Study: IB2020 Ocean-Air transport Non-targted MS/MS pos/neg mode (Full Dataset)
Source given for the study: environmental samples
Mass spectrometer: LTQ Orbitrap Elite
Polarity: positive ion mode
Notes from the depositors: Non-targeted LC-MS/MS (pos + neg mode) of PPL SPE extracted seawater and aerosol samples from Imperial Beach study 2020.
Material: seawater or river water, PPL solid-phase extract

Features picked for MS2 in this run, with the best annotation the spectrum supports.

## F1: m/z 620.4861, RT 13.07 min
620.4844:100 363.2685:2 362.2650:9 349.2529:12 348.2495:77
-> No confident match or formula.

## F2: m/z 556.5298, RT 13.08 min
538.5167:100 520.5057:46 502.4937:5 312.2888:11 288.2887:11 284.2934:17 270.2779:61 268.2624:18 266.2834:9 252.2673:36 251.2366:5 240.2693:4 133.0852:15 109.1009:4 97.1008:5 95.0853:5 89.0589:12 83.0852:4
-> C34H70NO4+; most likely C34H69NO4 as [M+H]+. No structure assigned. Likely class: Sphingolipids.
Peaks: 83.0852 = C6H11+; 95.0853 = C7H11+; 97.1008 = C7H13+; 109.1009 = C8H13+; 252.2673 = C17H34N+; 266.2834 = C18H36N+; 268.2624 = C17H34NO+; 270.2779 = C17H36NO+; 284.2934 = C18H38NO+; 288.2887 = C17H38NO2+; 312.2888 = C19H38NO2+; 520.5057 = C34H66NO2+; 538.5167 = C34H68NO3+

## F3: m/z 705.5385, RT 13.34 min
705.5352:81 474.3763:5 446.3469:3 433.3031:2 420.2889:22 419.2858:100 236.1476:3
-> No annotation.

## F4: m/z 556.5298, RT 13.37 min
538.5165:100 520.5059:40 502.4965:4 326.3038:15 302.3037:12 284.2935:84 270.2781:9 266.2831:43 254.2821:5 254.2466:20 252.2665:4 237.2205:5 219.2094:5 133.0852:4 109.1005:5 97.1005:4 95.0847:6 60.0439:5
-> Lipid Cer 34:0;O3 (C34H69NO4, [M+H]+); chains and positions are not fixed.
Peaks: 60.0439 = C2H6NO+; 95.0847 = C7H11+; 109.1005 = C8H13+; 219.2094 = C16H27+; 237.2205 = C16H29O+; 252.2665 = C17H34N+; 254.2466 = C16H32NO+; 254.2821 = C17H36N+; 266.2831 = C18H36N+; 270.2781 = C17H36NO+; 284.2935 = C18H38NO+; 302.3037 = C18H40NO2+; 326.3038 = C20H40NO2+; 502.4965 = C34H64NO+; 520.5059 = C34H66NO2+; 538.5165 = C34H68NO3+

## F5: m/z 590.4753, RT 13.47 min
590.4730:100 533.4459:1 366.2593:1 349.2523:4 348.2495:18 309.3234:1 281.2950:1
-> C34H65NNaO5+; most likely C34H65NO5 as [M+Na]+. No structure assigned. Likely class: Carboxylic acids and derivatives.
Peaks: 348.2495 = C19H35NNaO3+; 366.2593 = C19H37NNaO4+; 590.4730 = C34H65NNaO5+ precursor
Ranked candidates for C34H65NO5 [M+Na]+: 0.49 CC(C)CCCCCCCCCCCC(=O)OC(CCCCCCCCCCCC(C)C)CC(=O)NCC(=O)O; 0.16 NAGly 15:0/17:0, CCCCCCCCCCCCCCC(=O)OC(CCCCCCCC)CCCCCCCC(=O)NCC(=O)O; 0.05 CCCCCCCCCCCCCCC(CC(=O)NCC(=O)O)OC(=O)CCCCCCCCCCCC(C)C; 0.30 none of these

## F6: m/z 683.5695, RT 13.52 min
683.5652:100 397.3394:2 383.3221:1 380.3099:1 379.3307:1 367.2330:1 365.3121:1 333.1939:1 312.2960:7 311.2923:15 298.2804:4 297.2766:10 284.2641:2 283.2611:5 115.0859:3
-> No annotation.

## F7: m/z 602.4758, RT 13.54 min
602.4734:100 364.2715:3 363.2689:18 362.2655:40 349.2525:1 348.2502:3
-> C35H65NNaO5+; most likely C35H65NO5 as [M+Na]+. No structure assigned. Likely class: Carboxylic acids and derivatives.
Peaks: 362.2655 = C20H37NNaO3+; 602.4734 = C35H65NNaO5+ precursor
Ranked candidates for C35H65NO5 [M+Na]+: 0.13 COC(=O)CNC(=O)CC(CCCCCCCCCCCC(C)C)OC(=O)CCC=CCCCCCCCC(C)C; 0.12 2-[9-[(Z)-pentadec-9-enoyl]oxyoctadecanoylamino]acetic acid, CCCCCC=CCCCCCCCC(=O)OC(CCCCCCCCC)CCCCCCCC(=O)NCC(=O)O; 0.07 CC(C)CCCCCCCC=CCCC(=O)OC(CCCCCCCCCCCCC(C)C)CC(=O)NCC(=O)O (in silico); 0.68 none of these

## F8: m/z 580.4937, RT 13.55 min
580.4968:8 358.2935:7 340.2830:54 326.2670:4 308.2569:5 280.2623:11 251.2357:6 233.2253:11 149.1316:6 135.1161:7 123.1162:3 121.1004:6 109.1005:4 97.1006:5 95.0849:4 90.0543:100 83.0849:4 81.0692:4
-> Composition C35H66NO5+; not identified further. Likely class: Carboxylic acids and derivatives.
Peaks: 90.0543 = C3H8NO2+; 95.0849 = C7H11+; 97.1006 = C7H13+; 109.1005 = C8H13+; 121.1004 = C9H13+; 135.1161 = C10H15+; 149.1316 = C11H17+; 233.2253 = C17H29+; 251.2357 = C17H31O+; 280.2623 = C18H34NO+; 308.2569 = C19H34NO2+; 326.2670 = C19H36NO3+; 340.2830 = C20H38NO3+; 358.2935 = C20H40NO4+; 580.4968 = C35H66NO5+ precursor

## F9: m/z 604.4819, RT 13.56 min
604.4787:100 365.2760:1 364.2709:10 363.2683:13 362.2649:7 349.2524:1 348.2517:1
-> Unassigned.

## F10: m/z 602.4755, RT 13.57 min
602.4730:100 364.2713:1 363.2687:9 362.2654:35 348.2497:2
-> C35H65NNaO5+; most likely C35H65NO5 as [M+Na]+. No structure assigned. Likely class: Carboxylic acids and derivatives.
Peaks: 348.2497 = C19H35NNaO3+; 362.2654 = C20H37NNaO3+; 602.4730 = C35H65NNaO5+ precursor
Ranked candidates for C35H65NO5 [M+Na]+: 0.13 COC(=O)CNC(=O)CC(CCCCCCCCCCCC(C)C)OC(=O)CCC=CCCCCCCCC(C)C; 0.12 2-[9-[(Z)-pentadec-9-enoyl]oxyoctadecanoylamino]acetic acid, CCCCCC=CCCCCCCCC(=O)OC(CCCCCCCCC)CCCCCCCC(=O)NCC(=O)O; 0.07 CC(C)CCCCCCCC=CCCC(=O)OC(CCCCCCCCCCCCC(C)C)CC(=O)NCC(=O)O (in silico); 0.68 none of these

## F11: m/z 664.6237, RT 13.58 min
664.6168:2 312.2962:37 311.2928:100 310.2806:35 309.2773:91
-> No confident match or formula.

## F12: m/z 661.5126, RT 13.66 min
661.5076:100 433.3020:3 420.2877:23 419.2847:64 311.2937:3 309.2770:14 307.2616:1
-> No confident match or formula.

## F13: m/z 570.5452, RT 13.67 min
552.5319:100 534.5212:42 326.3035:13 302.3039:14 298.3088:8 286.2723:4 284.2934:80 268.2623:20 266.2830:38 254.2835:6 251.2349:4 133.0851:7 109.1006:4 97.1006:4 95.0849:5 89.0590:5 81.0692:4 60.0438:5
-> C35H72NO4+; most likely C35H71NO4 as [M+H]+. No structure assigned. Likely class: Sphingolipids.
Peaks: 60.0438 = C2H6NO+; 95.0849 = C7H11+; 109.1006 = C8H13+; 251.2349 = C17H31O+; 254.2835 = C17H36N+; 266.2830 = C18H36N+; 268.2623 = C17H34NO+; 284.2934 = C18H38NO+; 286.2723 = C17H36NO2+; 298.3088 = C19H40NO+; 302.3039 = C18H40NO2+; 326.3035 = C20H40NO2+; 534.5212 = C35H68NO2+; 552.5319 = C35H70NO3+

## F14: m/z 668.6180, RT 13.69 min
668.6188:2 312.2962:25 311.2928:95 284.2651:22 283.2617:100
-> Best ion formula, uncertain: C41H82NO5+.
Peaks: 283.2617 = C18H35O2+; 311.2928 = C20H39O2+; 668.6188 = C41H82NO5+ precursor

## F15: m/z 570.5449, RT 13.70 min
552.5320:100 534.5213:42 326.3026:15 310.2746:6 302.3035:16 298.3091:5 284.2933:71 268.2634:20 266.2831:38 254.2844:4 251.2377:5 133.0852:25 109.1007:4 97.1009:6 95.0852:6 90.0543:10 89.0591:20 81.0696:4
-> C35H72NO4+; most likely C35H71NO4 as [M+H]+. No structure assigned.
Peaks: 81.0696 = C6H9+; 90.0543 = C3H8NO2+; 95.0852 = C7H11+; 97.1009 = C7H13+; 109.1007 = C8H13+; 266.2831 = C18H36N+; 284.2933 = C18H38NO+; 298.3091 = C19H40NO+; 302.3035 = C18H40NO2+; 326.3026 = C20H40NO2+; 534.5213 = C35H68NO2+; 552.5320 = C35H70NO3+

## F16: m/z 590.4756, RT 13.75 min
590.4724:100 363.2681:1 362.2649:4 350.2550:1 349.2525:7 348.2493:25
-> C34H65NNaO5+; most likely C34H65NO5 as [M+Na]+. No structure assigned. Likely class: Carboxylic acids and derivatives.
Peaks: 348.2493 = C19H35NNaO3+; 362.2649 = C20H37NNaO3+; 590.4724 = C34H65NNaO5+ precursor
Ranked candidates for C34H65NO5 [M+Na]+: 0.30 CC(C)CCCCCCCCCCCC(=O)OC(CCCCCCCCCCCC(C)C)CC(=O)NCC(=O)O; 0.19 NAGly 15:0/17:0, CCCCCCCCCCCCCCC(=O)OC(CCCCCCCC)CCCCCCCC(=O)NCC(=O)O; 0.06 CCCCCCCCCCCCCCC(CC(=O)NCC(=O)O)OC(=O)CCCCCCCCCCCC(C)C; 0.45 none of these

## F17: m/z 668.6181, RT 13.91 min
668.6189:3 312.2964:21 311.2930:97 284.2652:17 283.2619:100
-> Best ion formula, uncertain: C41H82NO5+.
Peaks: 283.2619 = C18H35O2+; 311.2930 = C20H39O2+; 668.6189 = C41H82NO5+ precursor

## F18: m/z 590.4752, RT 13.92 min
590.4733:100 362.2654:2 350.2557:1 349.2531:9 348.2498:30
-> C34H65NNaO5+; most likely C34H65NO5 as [M+Na]+. No structure assigned. Likely class: Carboxylic acids and derivatives.
Peaks: 348.2498 = C19H35NNaO3+; 362.2654 = C20H37NNaO3+; 590.4733 = C34H65NNaO5+ precursor
Ranked candidates for C34H65NO5 [M+Na]+: 0.30 CC(C)CCCCCCCCCCCC(=O)OC(CCCCCCCCCCCC(C)C)CC(=O)NCC(=O)O; 0.19 NAGly 15:0/17:0, CCCCCCCCCCCCCCC(=O)OC(CCCCCCCC)CCCCCCCC(=O)NCC(=O)O; 0.06 CCCCCCCCCCCCCCC(CC(=O)NCC(=O)O)OC(=O)CCCCCCCCCCCC(C)C; 0.45 none of these

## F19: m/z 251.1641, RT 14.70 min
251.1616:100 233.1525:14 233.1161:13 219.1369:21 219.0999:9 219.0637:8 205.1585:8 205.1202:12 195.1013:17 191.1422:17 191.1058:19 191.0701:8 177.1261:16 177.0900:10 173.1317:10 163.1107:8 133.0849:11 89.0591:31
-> C15H23O3+; most likely C15H22O3 as [M+H]+. No structure assigned.
Peaks: 163.1107 = C11H15O+; 173.1317 = C13H17+; 177.0900 = C11H13O2+; 177.1261 = C12H17O+; 191.1058 = C12H15O2+; 191.1422 = C13H19O+; 195.1013 = C11H15O3+; 205.1202 = C13H17O2+; 205.1585 = C14H21O+; 219.1369 = C14H19O2+; 233.1525 = C15H21O2+; 251.1616 = C15H23O3+ precursor

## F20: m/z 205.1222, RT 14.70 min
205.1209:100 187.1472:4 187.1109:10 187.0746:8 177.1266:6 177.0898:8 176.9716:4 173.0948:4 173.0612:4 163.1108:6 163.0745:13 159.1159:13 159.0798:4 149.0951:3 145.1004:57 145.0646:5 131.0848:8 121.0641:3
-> Composition C13H17O2+; not identified further.
Peaks: 121.0641 = C8H9O+; 131.0848 = C10H11+; 145.0646 = C10H9O+; 145.1004 = C11H13+; 149.0951 = C10H13O+; 159.0798 = C11H11O+; 159.1159 = C12H15+; 163.0745 = C10H11O2+; 163.1108 = C11H15O+; 173.0948 = C12H13O+; 177.0898 = C11H13O2+; 177.1266 = C12H17O+; 187.1109 = C13H15O+; 205.1209 = C13H17O2+ precursor

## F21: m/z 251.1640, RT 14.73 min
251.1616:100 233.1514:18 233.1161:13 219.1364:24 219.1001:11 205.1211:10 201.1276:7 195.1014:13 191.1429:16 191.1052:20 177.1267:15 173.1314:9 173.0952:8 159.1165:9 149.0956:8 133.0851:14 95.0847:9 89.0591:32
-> C15H23O3+; most likely C15H22O3 as [M+H]+. No structure assigned.
Peaks: 95.0847 = C7H11+; 149.0956 = C10H13O+; 159.1165 = C12H15+; 173.0952 = C12H13O+; 173.1314 = C13H17+; 177.1267 = C12H17O+; 191.1052 = C12H15O2+; 191.1429 = C13H19O+; 195.1014 = C11H15O3+; 205.1211 = C13H17O2+; 219.1364 = C14H19O2+; 233.1514 = C15H21O2+; 251.1616 = C15H23O3+ precursor

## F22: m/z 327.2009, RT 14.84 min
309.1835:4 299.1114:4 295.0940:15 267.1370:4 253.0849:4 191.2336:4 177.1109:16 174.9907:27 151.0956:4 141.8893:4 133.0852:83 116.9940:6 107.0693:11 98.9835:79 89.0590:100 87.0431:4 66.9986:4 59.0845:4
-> C14H30O8, seen as [M+H]+; assigned to heptaethylene glycol, OCCOCCOCCOCCOCCOCCOCCO. Likely class: Organooxygen compounds.
Peaks: 87.0431 = C4H7O2+; 89.0590 = C4H9O2+ from *CCOCCO; 107.0693 = C4H11O3+ from *OCCOCCO; 133.0852 = C6H13O3+ from *CCOCCOCCO; 177.1109 = C8H17O4+ from *CCOCCOCCOCCO
Ranked candidates for C14H30O8 [M+H]+: 0.93 heptaethylene glycol, OCCOCCOCCOCCOCCOCCOCCO; 0.07 none of these

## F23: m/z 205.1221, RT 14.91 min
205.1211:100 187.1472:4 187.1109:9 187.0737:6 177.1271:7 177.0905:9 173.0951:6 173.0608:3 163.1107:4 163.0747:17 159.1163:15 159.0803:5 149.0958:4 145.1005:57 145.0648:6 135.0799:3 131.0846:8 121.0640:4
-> Composition C13H17O2+; not identified further.
Peaks: 121.0640 = C8H9O+; 131.0846 = C10H11+; 135.0799 = C9H11O+; 145.0648 = C10H9O+; 145.1005 = C11H13+; 149.0958 = C10H13O+; 159.0803 = C11H11O+; 159.1163 = C12H15+; 163.0747 = C10H11O2+; 163.1107 = C11H15O+; 173.0951 = C12H13O+; 177.0905 = C11H13O2+; 177.1271 = C12H17O+; 187.1109 = C13H15O+; 205.1211 = C13H17O2+ precursor

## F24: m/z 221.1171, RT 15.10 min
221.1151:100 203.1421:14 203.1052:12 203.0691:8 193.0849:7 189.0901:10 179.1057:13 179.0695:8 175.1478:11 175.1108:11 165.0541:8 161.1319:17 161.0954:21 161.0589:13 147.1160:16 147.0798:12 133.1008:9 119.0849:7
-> Composition C13H17O3+; not identified further.
Peaks: 119.0849 = C9H11+; 133.1008 = C10H13+; 147.0798 = C10H11O+; 147.1160 = C11H15+; 161.0589 = C10H9O2+; 161.0954 = C11H13O+; 165.0541 = C9H9O3+; 175.1108 = C12H15O+; 179.0695 = C10H11O3+; 179.1057 = C11H15O2+; 189.0901 = C12H13O2+; 193.0849 = C11H13O3+; 203.1052 = C13H15O2+; 221.1151 = C13H17O3+ precursor

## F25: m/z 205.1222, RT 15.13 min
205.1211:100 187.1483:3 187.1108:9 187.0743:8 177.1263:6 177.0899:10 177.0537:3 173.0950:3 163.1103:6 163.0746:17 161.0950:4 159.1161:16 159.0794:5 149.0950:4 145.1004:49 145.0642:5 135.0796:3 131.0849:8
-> Composition C13H17O2+; not identified further.
Peaks: 131.0849 = C10H11+; 135.0796 = C9H11O+; 145.0642 = C10H9O+; 145.1004 = C11H13+; 149.0950 = C10H13O+; 159.0794 = C11H11O+; 159.1161 = C12H15+; 161.0950 = C11H13O+; 163.0746 = C10H11O2+; 163.1103 = C11H15O+; 173.0950 = C12H13O+; 177.0899 = C11H13O2+; 177.1263 = C12H17O+; 187.1108 = C13H15O+; 205.1211 = C13H17O2+ precursor

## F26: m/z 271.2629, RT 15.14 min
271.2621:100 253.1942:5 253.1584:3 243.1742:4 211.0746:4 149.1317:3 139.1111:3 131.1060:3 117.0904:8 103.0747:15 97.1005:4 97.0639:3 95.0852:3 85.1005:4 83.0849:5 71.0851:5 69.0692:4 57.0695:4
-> C17H35O2+; most likely C17H34O2 as [M+H]+. No structure assigned.
Peaks: 57.0695 = C4H9+; 69.0692 = C5H9+; 71.0851 = C5H11+; 83.0849 = C6H11+; 85.1005 = C6H13+; 95.0852 = C7H11+; 97.0639 = C6H9O+; 97.1005 = C7H13+; 103.0747 = C5H11O2+; 117.0904 = C6H13O2+; 131.1060 = C7H15O2+; 139.1111 = C9H15O+; 149.1317 = C11H17+; 271.2621 = C17H35O2+ precursor

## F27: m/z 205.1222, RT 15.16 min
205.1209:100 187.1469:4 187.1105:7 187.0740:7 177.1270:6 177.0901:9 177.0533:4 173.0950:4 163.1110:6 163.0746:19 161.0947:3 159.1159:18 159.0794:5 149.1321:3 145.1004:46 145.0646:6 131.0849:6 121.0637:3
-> Composition C13H17O2+; not identified further.
Peaks: 121.0637 = C8H9O+; 131.0849 = C10H11+; 145.0646 = C10H9O+; 145.1004 = C11H13+; 149.1321 = C11H17+; 159.0794 = C11H11O+; 159.1159 = C12H15+; 161.0947 = C11H13O+; 163.0746 = C10H11O2+; 163.1110 = C11H15O+; 173.0950 = C12H13O+; 177.0901 = C11H13O2+; 177.1270 = C12H17O+; 187.1105 = C13H15O+; 205.1209 = C13H17O2+ precursor

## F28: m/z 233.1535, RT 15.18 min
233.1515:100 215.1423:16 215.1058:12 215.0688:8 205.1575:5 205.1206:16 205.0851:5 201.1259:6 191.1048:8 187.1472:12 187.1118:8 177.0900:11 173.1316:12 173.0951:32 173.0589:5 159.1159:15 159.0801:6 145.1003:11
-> Composition C15H21O2+; not identified further.
Peaks: 145.1003 = C11H13+; 159.0801 = C11H11O+; 159.1159 = C12H15+; 173.0951 = C12H13O+; 173.1316 = C13H17+; 177.0900 = C11H13O2+; 187.1472 = C14H19+; 191.1048 = C12H15O2+; 201.1259 = C14H17O+; 205.1206 = C13H17O2+; 205.1575 = C14H21O+; 215.1423 = C15H19O+; 233.1515 = C15H21O2+ precursor

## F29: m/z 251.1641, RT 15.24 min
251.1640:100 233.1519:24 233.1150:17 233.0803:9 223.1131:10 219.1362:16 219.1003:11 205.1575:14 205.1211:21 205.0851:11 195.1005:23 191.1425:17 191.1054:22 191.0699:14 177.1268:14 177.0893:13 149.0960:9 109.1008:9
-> C15H23O3+; most likely C15H22O3 as [M+H]+. No structure assigned.
Peaks: 109.1008 = C8H13+; 149.0960 = C10H13O+; 177.0893 = C11H13O2+; 177.1268 = C12H17O+; 191.1054 = C12H15O2+; 191.1425 = C13H19O+; 195.1005 = C11H15O3+; 205.1211 = C13H17O2+; 205.1575 = C14H21O+; 219.1362 = C14H19O2+; 233.1519 = C15H21O2+; 251.1640 = C15H23O3+ precursor
